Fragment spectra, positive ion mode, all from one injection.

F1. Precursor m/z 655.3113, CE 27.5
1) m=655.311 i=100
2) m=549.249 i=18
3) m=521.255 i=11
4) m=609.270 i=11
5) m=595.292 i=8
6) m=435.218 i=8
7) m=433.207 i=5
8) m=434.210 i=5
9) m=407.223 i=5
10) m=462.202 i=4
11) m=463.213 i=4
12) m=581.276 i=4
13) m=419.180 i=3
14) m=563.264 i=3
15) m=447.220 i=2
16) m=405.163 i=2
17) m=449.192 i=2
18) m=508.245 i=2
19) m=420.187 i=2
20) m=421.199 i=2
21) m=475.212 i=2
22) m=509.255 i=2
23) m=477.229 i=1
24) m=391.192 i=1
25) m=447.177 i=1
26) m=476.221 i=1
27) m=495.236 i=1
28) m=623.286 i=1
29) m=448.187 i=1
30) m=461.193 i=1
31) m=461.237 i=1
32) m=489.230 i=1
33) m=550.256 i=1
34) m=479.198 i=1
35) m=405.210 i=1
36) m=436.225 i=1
Ion C37H43N4O7+, likely [M+H]+ of C37H42N4O7; structure open. Confidence 0.93.
Fragment ions: 391.192 C26H23N4+; 447.220 C31H29NO2+•; 448.187 C25H26N3O5+; 449.192 C34H25O+; 462.202 C26H28N3O5+; 479.198 C30H27N2O4+; 489.230 C31H29N4O2+; 508.245 C28H34N3O6+; 549.249 C33H33N4O4+; 550.256 C30H36N3O7+; 581.276 C34H37N4O5+ (loss of C3H6O2); 595.292 C35H39N4O5+ (loss of C2H4O2); 609.270 C35H37N4O6+ (loss of C2H6O); 623.286 C36H39N4O6+ (loss of CH4O); 655.311 C37H43N4O7+ precursor

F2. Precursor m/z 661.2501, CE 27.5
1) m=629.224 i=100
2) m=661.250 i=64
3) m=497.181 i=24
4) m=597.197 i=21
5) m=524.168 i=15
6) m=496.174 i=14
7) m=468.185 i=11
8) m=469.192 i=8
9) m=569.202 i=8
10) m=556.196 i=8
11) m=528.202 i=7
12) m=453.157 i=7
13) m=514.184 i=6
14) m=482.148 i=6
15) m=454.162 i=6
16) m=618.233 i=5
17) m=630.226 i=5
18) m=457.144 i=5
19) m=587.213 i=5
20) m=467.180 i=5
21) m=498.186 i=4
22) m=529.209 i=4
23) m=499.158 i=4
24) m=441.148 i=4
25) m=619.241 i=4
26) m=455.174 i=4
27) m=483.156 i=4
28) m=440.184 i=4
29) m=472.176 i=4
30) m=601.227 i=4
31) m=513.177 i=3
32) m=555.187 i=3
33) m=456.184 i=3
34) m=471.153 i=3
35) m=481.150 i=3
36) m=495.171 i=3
Unknown.

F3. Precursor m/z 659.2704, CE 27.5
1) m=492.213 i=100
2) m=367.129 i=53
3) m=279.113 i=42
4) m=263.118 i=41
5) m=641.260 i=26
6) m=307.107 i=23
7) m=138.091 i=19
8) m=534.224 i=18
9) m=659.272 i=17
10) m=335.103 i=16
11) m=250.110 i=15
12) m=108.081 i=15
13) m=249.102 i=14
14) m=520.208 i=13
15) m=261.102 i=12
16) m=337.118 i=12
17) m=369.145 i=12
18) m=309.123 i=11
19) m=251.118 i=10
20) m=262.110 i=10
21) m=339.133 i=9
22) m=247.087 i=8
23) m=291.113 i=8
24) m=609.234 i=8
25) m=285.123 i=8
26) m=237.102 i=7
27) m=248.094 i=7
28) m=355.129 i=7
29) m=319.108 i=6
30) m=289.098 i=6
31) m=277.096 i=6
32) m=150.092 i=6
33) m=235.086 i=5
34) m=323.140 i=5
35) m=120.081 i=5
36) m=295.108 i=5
Ion C35H39N4O9+, likely [M+H]+ of C35H38N4O9; structure open. Confidence 0.98.
Fragment ions: 108.081 C7H10N+; 120.081 C8H10N+; 138.091 C8H12NO+; 150.092 C9H12NO+; 235.086 C15H11N2O+; 237.102 C15H13N2O+; 247.087 C16H11N2O+; 249.102 C16H13N2O+; 250.110 C16H14N2O+•; 251.118 C16H15N2O+; 261.102 C17H13N2O+; 262.110 C17H14N2O+•; 263.118 C17H15N2O+; 279.113 C17H15N2O2+; 285.123 C16H17N2O3+; 289.098 C18H13N2O2+; 291.113 C18H15N2O2+; 295.108 C17H15N2O3+; 309.123 C18H17N2O3+; 319.108 C19H15N2O3+; 323.140 C19H19N2O3+; 335.103 C19H15N2O4+; 337.118 C19H17N2O4+; 355.129 C19H19N2O5+; 367.129 C20H19N2O5+; 369.145 C20H21N2O5+; 492.213 C27H30N3O6+; 520.208 C28H30N3O7+; 534.224 C29H32N3O7+; 609.234 C34H33N4O7+ (loss of CH6O2); 641.260 C35H37N4O8+ (loss of H2O); 659.272 C35H39N4O9+ precursor

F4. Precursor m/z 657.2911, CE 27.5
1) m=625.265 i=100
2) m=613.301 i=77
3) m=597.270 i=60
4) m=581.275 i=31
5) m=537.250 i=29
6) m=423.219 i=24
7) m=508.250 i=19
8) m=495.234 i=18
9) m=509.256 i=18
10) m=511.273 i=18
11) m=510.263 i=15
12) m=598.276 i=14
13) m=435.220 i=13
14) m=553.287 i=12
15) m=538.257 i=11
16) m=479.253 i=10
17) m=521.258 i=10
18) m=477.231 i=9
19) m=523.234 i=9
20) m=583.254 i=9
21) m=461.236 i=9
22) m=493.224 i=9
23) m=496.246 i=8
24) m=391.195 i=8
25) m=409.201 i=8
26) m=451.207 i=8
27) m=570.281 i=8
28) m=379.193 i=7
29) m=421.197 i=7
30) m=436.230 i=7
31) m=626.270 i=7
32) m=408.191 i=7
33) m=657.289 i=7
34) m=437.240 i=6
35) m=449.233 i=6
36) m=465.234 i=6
Ion C36H41N4O8+, likely [M+H]+ of C36H40N4O8; structure open. Confidence 0.91.
Fragment ions: 409.201 C25H29O5+; 421.197 C21H29N2O7+; 423.219 C27H27N4O+; 435.220 C30H29NO2+•; 437.240 C21H33N4O6+; 496.246 C27H34N3O6+; 508.250 C33H34NO4+; 509.256 C31H33N4O3+; 511.273 C33H37NO4+•; 521.258 C34H35NO4+•; 581.275 C34H37N4O5+ (loss of C2H4O3); 597.270 C34H37N4O6+ (loss of C2H4O2); 613.301 C35H41N4O6+ (loss of CO2); 625.265 C35H37N4O7+ (loss of CH4O); 657.289 C36H41N4O8+ precursor

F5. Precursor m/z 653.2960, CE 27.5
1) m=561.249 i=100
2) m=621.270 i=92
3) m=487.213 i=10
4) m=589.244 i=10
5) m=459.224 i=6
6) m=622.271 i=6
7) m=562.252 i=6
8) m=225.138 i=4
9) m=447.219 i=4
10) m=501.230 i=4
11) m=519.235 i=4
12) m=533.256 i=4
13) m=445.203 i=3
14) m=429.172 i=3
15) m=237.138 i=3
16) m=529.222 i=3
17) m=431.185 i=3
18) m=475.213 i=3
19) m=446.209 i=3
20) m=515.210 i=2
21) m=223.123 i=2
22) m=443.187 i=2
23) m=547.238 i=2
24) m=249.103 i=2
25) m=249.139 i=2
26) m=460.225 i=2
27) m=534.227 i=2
Ion C37H41N4O7+, likely [M+H]+ of C37H40N4O7; structure open. Class: Tetrapyrroles and derivatives. Confidence 0.97.
Fragment ions: 459.224 C23H31N4O6+; 561.249 C34H33N4O4+ (loss of C3H8O3); 589.244 C35H33N4O5+ (loss of C2H8O2); 621.270 C36H37N4O6+ (loss of CH4O)
Candidates for C37H40N4O7 [M+H]+, with the chance of each: C=Cc1c2[nH]c(c1C)C=C1N=C(C(=C(O)C(=O)OC)C3=NC(=CC4=NC(=C2)C(C)=C4CC)C(C)=C3C(=O)OC)C(CCC(=O)OC)C1C, p=0.14; C=Cc1c(C)c2cc3nc(c4c5nc(cc6[nH]c(cc1[nH]2)c(C)c6CC)C(C)=C5C(=O)OC4(OC)C(=O)OC)C(CCC(=O)OC)C3C, p=0.08; not listed, p=0.78

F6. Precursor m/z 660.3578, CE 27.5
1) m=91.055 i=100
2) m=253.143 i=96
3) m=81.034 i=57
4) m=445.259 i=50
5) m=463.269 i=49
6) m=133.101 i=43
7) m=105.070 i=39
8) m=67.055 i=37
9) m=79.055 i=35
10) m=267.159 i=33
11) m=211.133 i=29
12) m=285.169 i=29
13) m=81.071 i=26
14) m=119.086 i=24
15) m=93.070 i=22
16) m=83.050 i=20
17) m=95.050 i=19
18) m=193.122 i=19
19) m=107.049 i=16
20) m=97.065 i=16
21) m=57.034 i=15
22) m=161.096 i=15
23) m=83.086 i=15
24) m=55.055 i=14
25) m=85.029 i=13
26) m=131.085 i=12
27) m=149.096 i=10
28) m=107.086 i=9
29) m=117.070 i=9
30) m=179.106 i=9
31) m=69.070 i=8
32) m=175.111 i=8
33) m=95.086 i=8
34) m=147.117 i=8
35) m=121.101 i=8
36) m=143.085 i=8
Ion C32H54NO13+, likely [M+NH4]+ of C32H50O13; structure open. Confidence 0.99.
Fragment ions: 55.055 C4H7+; 57.034 C3H5O+; 67.055 C5H7+; 69.070 C5H9+; 79.055 C6H7+; 81.034 C5H5O+; 81.071 C6H9+; 83.050 C5H7O+; 83.086 C6H11+; 85.029 C4H5O2+; 91.055 C7H7+; 93.070 C7H9+; 95.050 C6H7O+; 95.086 C7H11+; 97.065 C6H9O+; 105.070 C8H9+; 107.049 C7H7O+; 107.086 C8H11+; 117.070 C9H9+; 119.086 C9H11+; 121.101 C9H13+; 131.085 C10H11+; 133.101 C10H13+; 143.085 C11H11+; 147.117 C11H15+; 149.096 C10H13O+; 161.096 C11H13O+; 175.111 C12H15O+; 179.106 C11H15O2+; 193.122 C12H17O2+; 211.133 C12H19O3+; 253.143 C14H21O4+; 267.159 C15H23O4+; 285.169 C15H25O5+; 463.269 C26H39O7+

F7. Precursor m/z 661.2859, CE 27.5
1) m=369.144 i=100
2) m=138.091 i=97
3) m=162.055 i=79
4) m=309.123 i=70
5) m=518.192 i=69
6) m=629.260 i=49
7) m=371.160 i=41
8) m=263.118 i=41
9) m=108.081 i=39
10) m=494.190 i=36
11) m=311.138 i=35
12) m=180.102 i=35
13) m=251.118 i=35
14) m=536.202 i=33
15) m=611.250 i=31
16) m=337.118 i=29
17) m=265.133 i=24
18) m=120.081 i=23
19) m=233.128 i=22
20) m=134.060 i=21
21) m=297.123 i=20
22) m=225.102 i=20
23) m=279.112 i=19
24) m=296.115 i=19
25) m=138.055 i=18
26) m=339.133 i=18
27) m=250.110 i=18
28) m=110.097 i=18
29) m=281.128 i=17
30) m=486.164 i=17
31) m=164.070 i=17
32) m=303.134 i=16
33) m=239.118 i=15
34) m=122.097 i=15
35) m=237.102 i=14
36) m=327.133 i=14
Ion C35H41N4O9+, likely [M+H]+ of C35H40N4O9; structure open. Confidence 0.95.
Fragment ions: 108.081 C7H10N+; 110.097 C7H12N+; 120.081 C8H10N+; 122.097 C8H12N+; 134.060 C8H8NO+; 138.055 C7H8NO2+; 138.091 C8H12NO+; 162.055 C9H8NO2+; 164.070 C9H10NO2+; 180.102 C10H14NO2+; 225.102 C14H13N2O+; 233.128 C13H17N2O2+; 237.102 C15H13N2O+; 239.118 C15H15N2O+; 250.110 C16H14N2O+•; 251.118 C16H15N2O+; 263.118 C17H15N2O+; 265.133 C17H17N2O+; 281.128 C17H17N2O2+; 296.115 C17H16N2O3+•; 297.123 C17H17N2O3+; 303.134 C16H19N2O4+; 309.123 C18H17N2O3+; 311.138 C18H19N2O3+; 327.133 C18H19N2O4+; 337.118 C19H17N2O4+; 339.133 C19H19N2O4+; 369.144 C20H21N2O5+; 371.160 C20H23N2O5+; 486.164 C24H26N2O9+•; 518.192 C28H28N3O7+; 611.250 C34H35N4O7+ (loss of CH6O2); 629.260 C34H37N4O8+ (loss of CH4O)
Candidates for C35H40N4O9 [M+H]+, with the chance of each: COC(=O)C1C(=O)c2c([nH]c(Cc3[nH]c(C=O)c(C)c3CCO)c2C)C1c1[nH]c(CC2NC(=O)C(C3CO3)=C2C)c(C)c1CCC(=O)O (in silico), p=0.10; not listed, p=0.90

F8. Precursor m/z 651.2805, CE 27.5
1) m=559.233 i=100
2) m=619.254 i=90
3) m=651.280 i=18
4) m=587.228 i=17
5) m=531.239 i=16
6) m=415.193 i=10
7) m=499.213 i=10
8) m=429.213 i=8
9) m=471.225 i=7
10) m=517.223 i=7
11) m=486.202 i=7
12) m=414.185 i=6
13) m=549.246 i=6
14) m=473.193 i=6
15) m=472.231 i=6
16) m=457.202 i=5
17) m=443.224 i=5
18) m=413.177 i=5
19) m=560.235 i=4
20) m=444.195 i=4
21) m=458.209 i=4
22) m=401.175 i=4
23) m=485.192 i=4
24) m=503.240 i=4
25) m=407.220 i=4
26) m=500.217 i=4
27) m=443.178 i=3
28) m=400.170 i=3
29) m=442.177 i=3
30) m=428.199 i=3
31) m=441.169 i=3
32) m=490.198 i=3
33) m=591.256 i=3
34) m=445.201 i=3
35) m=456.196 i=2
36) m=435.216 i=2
Ion C37H39N4O7+, likely [M+H]+ of C37H38N4O7; structure open. Confidence 0.96.
Fragment ions: 413.177 C28H21N4+; 414.185 C30H24NO+; 415.193 C28H23N4+; 429.213 C22H29N4O5+; 458.209 C27H28N3O4+; 471.225 C24H31N4O6+; 486.202 C28H28N3O5+; 559.233 C34H31N4O4+ (loss of C3H8O3); 619.254 C36H35N4O6+ (loss of CH4O); 651.280 C37H39N4O7+ precursor
Candidates for C37H38N4O7 [M+H]+, with the chance of each: Petasiphyll A, C=Cc1c(C)c2cc3nc(c4c5[nH]c(cc6nc(cc1[nH]2)C(C=O)=C6CC)c(C)c5C(=O)C4(OC)C(=O)OC)C(CCC(=O)OC)C3C, p=0.13; C=Cc1c(C)c2cc3nc(c(C(=O)C(=O)OC)c4nc(cc5[nH]c(cc1[nH]2)c(C)c5CC)C(C)=C4C(=O)OC)C(CCC(=O)OC)=C3C (in silico), p=0.05; not listed, p=0.82

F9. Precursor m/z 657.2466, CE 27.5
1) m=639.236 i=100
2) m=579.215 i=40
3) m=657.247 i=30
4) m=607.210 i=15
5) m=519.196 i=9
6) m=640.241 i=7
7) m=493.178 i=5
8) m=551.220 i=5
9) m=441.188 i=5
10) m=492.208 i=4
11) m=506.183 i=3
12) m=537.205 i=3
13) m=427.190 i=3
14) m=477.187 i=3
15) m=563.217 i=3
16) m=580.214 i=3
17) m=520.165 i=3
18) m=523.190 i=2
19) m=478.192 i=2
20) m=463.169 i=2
Not annotated.

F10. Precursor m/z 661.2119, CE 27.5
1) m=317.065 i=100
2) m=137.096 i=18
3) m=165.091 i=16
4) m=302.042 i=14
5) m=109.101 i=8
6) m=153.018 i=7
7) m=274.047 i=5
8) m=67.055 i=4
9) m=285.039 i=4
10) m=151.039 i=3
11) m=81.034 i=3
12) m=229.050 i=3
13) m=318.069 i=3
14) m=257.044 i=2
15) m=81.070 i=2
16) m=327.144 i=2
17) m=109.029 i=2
Ion formula C32H37O15+; adduct and structure open. Class: Flavonoids. Confidence 0.98.
Fragment ions: 67.055 C5H7+; 109.101 C8H13+; 137.096 C9H13O+; 153.018 C7H5O4+; 165.091 C10H13O2+; 285.039 C15H9O6+; 302.042 C15H10O7+•; 317.065 C16H13O7+

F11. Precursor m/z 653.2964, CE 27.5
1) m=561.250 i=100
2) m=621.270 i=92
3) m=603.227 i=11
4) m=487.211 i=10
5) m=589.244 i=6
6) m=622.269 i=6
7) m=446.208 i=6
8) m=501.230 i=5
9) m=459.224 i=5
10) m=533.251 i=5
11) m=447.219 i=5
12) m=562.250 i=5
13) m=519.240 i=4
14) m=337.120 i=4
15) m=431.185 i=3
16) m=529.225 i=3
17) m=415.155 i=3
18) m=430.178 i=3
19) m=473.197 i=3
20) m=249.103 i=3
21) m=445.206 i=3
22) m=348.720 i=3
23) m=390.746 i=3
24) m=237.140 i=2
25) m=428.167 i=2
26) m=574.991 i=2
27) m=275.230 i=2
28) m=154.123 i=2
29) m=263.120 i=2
Ion C37H41N4O7+, likely [M+H]+ of C37H40N4O7; structure open. Class: Tetrapyrroles and derivatives. Confidence 0.96.
Fragment ions: 446.208 C26H28N3O4+; 459.224 C23H31N4O6+; 501.230 C32H29N4O2+; 561.250 C34H33N4O4+ (loss of C3H8O3); 589.244 C35H33N4O5+ (loss of C2H8O2); 621.270 C36H37N4O6+ (loss of CH4O)
Candidates for C37H40N4O7 [M+H]+, with the chance of each: C=Cc1c2[nH]c(c1C)C=C1N=C(C(=C(O)C(=O)OC)C3=NC(=CC4=NC(=C2)C(C)=C4CC)C(C)=C3C(=O)OC)C(CCC(=O)OC)C1C, p=0.14; C=Cc1c(C)c2cc3nc(c4c5nc(cc6[nH]c(cc1[nH]2)c(C)c6CC)C(C)=C5C(=O)OC4(OC)C(=O)OC)C(CCC(=O)OC)C3C, p=0.08; not listed, p=0.78

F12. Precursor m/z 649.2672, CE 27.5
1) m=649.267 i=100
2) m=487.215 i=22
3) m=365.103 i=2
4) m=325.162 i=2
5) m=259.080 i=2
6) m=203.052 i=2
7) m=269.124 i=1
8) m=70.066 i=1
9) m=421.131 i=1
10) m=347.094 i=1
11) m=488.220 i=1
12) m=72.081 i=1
Ion C27H46NaO16+, likely [M+Na]+ of C27H46O16; structure open. Confidence 0.99.
Fragment ions: 203.052 C6H12NaO6+; 259.080 C9H16NaO7+; 269.124 C10H21O8+; 325.162 C15H26NaO6+; 487.215 C21H36NaO11+; 649.267 C27H46NaO16+ precursor

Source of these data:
Species named by the depositors: Oenanthe javanica
Acquired on: Q Exactive
Study: Reference metabolome of Oenanthe javanica, several tissues, redundant spectra removed
